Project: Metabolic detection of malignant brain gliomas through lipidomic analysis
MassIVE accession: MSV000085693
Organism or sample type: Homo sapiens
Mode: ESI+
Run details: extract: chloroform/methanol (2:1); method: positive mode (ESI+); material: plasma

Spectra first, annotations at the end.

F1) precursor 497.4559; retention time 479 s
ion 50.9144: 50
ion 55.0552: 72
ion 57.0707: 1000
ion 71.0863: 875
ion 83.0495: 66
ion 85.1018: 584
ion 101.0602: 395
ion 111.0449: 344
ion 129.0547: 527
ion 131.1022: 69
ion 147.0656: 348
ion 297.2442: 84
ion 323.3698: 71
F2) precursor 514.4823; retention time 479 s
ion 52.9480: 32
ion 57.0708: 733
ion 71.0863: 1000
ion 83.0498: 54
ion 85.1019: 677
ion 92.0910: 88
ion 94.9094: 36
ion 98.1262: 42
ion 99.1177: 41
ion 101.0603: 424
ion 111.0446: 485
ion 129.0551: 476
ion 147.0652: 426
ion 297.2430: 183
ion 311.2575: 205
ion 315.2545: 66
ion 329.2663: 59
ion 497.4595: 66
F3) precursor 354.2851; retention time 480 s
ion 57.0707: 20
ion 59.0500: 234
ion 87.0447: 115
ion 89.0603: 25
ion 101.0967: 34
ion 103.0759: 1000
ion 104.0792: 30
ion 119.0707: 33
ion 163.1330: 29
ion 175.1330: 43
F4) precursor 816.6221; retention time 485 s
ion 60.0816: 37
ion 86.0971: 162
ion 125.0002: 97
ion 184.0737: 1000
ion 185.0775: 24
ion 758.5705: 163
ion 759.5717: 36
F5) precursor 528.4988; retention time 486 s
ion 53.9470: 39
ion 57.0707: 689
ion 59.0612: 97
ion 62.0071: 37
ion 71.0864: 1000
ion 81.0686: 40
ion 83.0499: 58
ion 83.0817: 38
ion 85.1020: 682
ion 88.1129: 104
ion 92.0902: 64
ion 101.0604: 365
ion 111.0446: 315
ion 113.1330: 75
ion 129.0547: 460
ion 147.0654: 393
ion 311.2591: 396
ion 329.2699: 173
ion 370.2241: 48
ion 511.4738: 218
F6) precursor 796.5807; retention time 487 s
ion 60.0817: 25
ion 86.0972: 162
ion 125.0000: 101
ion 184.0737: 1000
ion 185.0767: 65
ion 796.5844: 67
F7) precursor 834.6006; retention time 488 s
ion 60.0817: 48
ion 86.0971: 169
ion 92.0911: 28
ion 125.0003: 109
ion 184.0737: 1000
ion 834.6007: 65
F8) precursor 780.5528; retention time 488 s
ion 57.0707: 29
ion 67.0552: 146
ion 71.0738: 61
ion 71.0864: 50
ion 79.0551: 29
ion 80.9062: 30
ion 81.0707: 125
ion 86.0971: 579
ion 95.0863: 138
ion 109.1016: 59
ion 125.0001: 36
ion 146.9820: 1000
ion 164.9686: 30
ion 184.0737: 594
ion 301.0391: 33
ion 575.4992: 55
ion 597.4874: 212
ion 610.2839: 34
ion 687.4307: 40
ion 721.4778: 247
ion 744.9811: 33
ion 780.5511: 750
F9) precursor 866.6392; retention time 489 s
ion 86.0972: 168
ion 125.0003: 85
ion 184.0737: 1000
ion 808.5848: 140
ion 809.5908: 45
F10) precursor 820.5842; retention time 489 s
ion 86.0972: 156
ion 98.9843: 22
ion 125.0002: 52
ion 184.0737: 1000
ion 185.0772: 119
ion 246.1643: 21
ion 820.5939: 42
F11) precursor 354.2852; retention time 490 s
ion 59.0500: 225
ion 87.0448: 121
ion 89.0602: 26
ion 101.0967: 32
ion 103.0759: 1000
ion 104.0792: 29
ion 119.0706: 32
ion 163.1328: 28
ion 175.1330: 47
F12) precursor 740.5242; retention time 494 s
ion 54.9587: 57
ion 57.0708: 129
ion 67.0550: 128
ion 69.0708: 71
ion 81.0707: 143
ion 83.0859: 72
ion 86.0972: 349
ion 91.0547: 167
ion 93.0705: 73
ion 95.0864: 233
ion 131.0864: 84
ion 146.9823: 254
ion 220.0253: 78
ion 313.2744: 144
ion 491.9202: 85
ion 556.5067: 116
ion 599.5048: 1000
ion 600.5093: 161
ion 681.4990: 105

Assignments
F1 (497.4559): Fragments: 129.0547 C6H9O3+, 85.1018 C6H13+, 71.0863 C5H11+, 57.0707 C4H9+. Ion formula C31H61O4+; adduct and structure open. Likely class: Fatty Acyls.
F2 (514.4823): Likely formula C31H60O4 ([M+NH4]+, ion C31H64NO4+). Likely class: Fatty Acyls.
Ranked candidates for C31H60O4 [M+NH4]+: 1-O-dodecyl 6-O-tridecyl hexanedioate, CCCCCCCCCCCCCOC(=O)CCCCC(=O)OCCCCCCCCCCCC 11% | CC(C)CCCCCCCCCCOC(=O)CCCCC(=O)OCCCCCCCCCC(C)C (in silico) 4% | something else 85%
F3 (354.2851): Main product ions: 175.1330 C9H19O3+, 103.0759 C5H11O2+, 87.0447 C4H7O2+, 59.0500 C3H7O+. Likely formula C17H36O6 ([M+NH4]+, ion C17H40NO6+).
Ranked candidates for C17H36O6 [M+NH4]+: CCCCOCCOCCOCOCCOCCOCCCC 42% | something else 58%
F4 (816.6221): No annotation.
F5 (528.4988): Fragment formulas: 147.0654 C6H11O4+, 129.0547 C6H9O3+, 101.0604 C5H9O2+, 85.1020 C6H13+, 71.0864 C5H11+, 57.0707 C4H9+. Ion formula C32H66NO4+; adduct and structure open. Likely class: Fatty Acyls.
F6 (796.5807): Peaks explained: 184.0737 C5H15NO4P+, 125.0000 C2H6O4P+, 86.0972 C5H12N+. Ion formula probably C45H83NO8P+.
F7 (834.6006): Lipid: PC 40:6 (C48H84NO8P, [M+H]+).
F8 (780.5528): Peaks explained: 721.4778 C39H71NaO8P+, 146.9820 C2H5NaO4P+, 95.0863 C7H11+, 86.0971 C5H12N+, 81.0707 C6H9+, 67.0552 C5H7+. Likely formula C42H80NO8P ([M+Na]+, ion C42H80NNaO8P+). Likely class: Glycerophospholipids.
F9 (866.6392): Unknown.
F10 (820.5842): Ion formula C47H83NO8P+; adduct and structure open.
F11 (354.2852): Likely formula C17H36O6 ([M+NH4]+, ion C17H40NO6+). Likely class: Organooxygen compounds.
Ranked candidates for C17H36O6 [M+NH4]+: CCCCOCCOCCOCOCCOCCOCCCC 42% | something else 58%
F12 (740.5242): Likely formula C41H74NO8P ([M+H]+, ion C41H75NO8P+). Likely class: Glycerophospholipids.
